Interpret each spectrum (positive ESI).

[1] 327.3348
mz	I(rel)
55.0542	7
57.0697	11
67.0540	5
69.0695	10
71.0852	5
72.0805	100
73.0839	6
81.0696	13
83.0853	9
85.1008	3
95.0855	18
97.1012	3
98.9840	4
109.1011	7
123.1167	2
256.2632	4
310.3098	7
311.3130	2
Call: Likely formula C20H42N2O ([M+H]+, ion C20H43N2O+). Class: Fatty Acyls. Elutes at 526 s.
Chance of each structure for C20H42N2O [M+H]+: 15% palmitoylputrescine, CCCCCCCCCCCCCCCC(=O)NCCCCN; 85% other
Annotated peaks: 310.3098 = C20H40NO+ (loss of NH3); 109.1011 = C8H13+; 95.0855 = C7H11+; 83.0853 = C6H11+; 81.0696 = C6H9+; 72.0805 = C4H10N+; 71.0852 = C5H11+; 69.0695 = C5H9+; 67.0540 = C5H7+; 57.0697 = C4H9+; 55.0542 = C4H7+

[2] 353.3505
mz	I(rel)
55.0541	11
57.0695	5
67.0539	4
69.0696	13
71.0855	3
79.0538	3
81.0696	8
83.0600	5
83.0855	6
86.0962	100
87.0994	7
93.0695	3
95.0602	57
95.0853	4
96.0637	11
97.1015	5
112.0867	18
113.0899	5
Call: Likely formula C22H44N2O ([M+H]+, ion C22H45N2O+). Elutes at 547 s.
Annotated peaks: 97.1015 = C7H13+; 95.0602 = C5H7N2+; 86.0962 = C5H12N+; 83.0855 = C6H11+; 83.0600 = C4H7N2+; 81.0696 = C6H9+; 69.0696 = C5H9+; 57.0695 = C4H9+; 55.0541 = C4H7+

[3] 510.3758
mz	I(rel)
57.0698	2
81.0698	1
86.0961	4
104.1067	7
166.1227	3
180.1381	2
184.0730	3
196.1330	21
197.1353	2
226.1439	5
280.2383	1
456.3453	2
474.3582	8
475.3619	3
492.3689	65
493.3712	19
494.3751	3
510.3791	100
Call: Ion formula C29H52NO6+; adduct and structure open. Elutes at 550 s.
Chance of each structure for C29H51NO6 [M+H]+: 11% CCCCCCCCCCCCCCCCCC1(C)OC(=O)C(CN2C(=O)CCC2C(=O)OC)C1O; 7% CCCCCCCC(O)CCCCCCC(C(=O)O)C(O)CCC1(O)CC(CC2=CCN=C2)CC1O; 82% other
Annotated peaks: 510.3791 = C29H52NO6+ precursor; 492.3689 = C29H50NO5+ (loss of H2O); 474.3582 = C29H48NO4+ (loss of 2 H2O); 226.1439 = C12H20NO3+; 196.1330 = C11H18NO2+; 166.1227 = C10H16NO+; 104.1067 = C5H14NO+; 86.0961 = C5H12N+

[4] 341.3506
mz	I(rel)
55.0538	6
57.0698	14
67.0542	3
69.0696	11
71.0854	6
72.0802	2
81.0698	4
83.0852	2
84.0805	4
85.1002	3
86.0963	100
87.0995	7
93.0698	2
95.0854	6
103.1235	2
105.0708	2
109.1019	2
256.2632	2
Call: Likely formula C21H44N2O ([M+H]+, ion C21H45N2O+). Class: Fatty Acyls. Elutes at 553 s.
Chance of each structure for C21H44N2O [M+H]+: 11% N-(5-aminopentyl)hexadecanamide, CCCCCCCCCCCCCCCC(=O)NCCCCCN (in silico); 89% other
Annotated peaks: 95.0854 = C7H11+; 86.0963 = C5H12N+; 81.0698 = C6H9+; 71.0854 = C5H11+; 69.0696 = C5H9+; 57.0698 = C4H9+; 55.0538 = C4H7+

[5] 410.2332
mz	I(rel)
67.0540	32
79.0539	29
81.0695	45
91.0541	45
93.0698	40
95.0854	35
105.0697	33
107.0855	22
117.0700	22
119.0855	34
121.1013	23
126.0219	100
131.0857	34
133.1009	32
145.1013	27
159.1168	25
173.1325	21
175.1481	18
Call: Lipid FA 20:5 amide of taurine (C22H35NO4S, [M+H]+), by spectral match. Compound class: N-acyl amide. Elutes at 596 s.
Annotated peaks: 175.1481 = C13H19+; 173.1325 = C13H17+; 159.1168 = C12H15+; 145.1013 = C11H13+; 133.1009 = C10H13+; 131.0857 = C10H11+; 126.0219 = C2H8NO3S+; 121.1013 = C9H13+; 119.0855 = C9H11+; 117.0700 = C9H9+; 107.0855 = C8H11+; 105.0697 = C8H9+; 95.0854 = C7H11+; 93.0698 = C7H9+; 91.0541 = C7H7+; 81.0695 = C6H9+; 79.0539 = C6H7+

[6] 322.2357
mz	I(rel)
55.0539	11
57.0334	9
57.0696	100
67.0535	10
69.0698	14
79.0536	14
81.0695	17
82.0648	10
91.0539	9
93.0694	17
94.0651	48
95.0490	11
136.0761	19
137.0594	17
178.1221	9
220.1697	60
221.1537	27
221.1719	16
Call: Ion formula C19H32NO3+; adduct and structure open. Elutes at 600 s.
Annotated peaks: 221.1537 = C14H21O2+; 220.1697 = C14H22NO+; 178.1221 = C11H16NO+; 137.0594 = C8H9O2+; 136.0761 = C8H10NO+; 95.0490 = C6H7O+; 94.0651 = C6H8N+; 93.0694 = C7H9+; 91.0539 = C7H7+; 82.0648 = C5H8N+; 81.0695 = C6H9+; 79.0536 = C6H7+; 69.0698 = C5H9+; 67.0535 = C5H7+; 57.0696 = C4H9+; 57.0334 = C3H5O+; 55.0539 = C4H7+

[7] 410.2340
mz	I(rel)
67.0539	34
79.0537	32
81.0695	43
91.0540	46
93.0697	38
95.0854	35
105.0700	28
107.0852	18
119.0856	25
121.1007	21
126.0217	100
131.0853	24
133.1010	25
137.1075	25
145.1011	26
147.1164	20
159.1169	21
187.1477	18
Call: Tentative: FA 20:5 amide of taurine (C22H35NO4S, [M+H]+). (N-acyl amide). Elutes at 601 s.
Annotated peaks: 187.1477 = C14H19+; 159.1169 = C12H15+; 147.1164 = C11H15+; 145.1011 = C11H13+; 133.1010 = C10H13+; 131.0853 = C10H11+; 126.0217 = C2H8NO3S+; 121.1007 = C9H13+; 119.0856 = C9H11+; 107.0852 = C8H11+; 105.0700 = C8H9+; 95.0854 = C7H11+; 93.0697 = C7H9+; 91.0540 = C7H7+; 81.0695 = C6H9+; 79.0537 = C6H7+

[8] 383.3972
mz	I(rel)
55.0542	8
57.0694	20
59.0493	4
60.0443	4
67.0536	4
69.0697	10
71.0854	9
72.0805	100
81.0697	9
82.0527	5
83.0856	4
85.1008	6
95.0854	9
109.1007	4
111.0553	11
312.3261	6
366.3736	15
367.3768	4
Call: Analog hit: a known compound | CCCCCCCCCCCCCCCCCCC(=O)NCCCCN | [M+H]+ | delta +14.0157 | +CH2. 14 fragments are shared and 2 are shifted. Ion C24H51N2O+, neutral C24H50N2O. Likely change: one more CH2 (methylated form or homolog). The scaffold is a hypothesis. Elutes at 620 s.
Annotated peaks: 366.3736 = C24H48NO+ (loss of NH3); 312.3261 = C20H42NO+ (loss of C4H9N); 109.1007 = C8H13+; 95.0854 = C7H11+; 85.1008 = C6H13+; 83.0856 = C6H11+; 81.0697 = C6H9+; 72.0805 = C4H10N+; 71.0854 = C5H11+; 69.0697 = C5H9+; 67.0536 = C5H7+; 57.0694 = C4H9+; 55.0542 = C4H7+

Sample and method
Organism or sample type: Scopalina hapalia
Study design: Crude dichloromethane-methanol extracts of the marine sponge Scopalina hapalia were analysed by LC-MS/MS for molecular networking and compound isolation. The runs are fractions or extracts of one sponge specimen.
Extract: dichloromethane-methanol (1:1) crude extract
Method: UHPLC-HRMS/MS positive mode
Material: marine sponge
Title: Scopalina crude extracts
MassIVE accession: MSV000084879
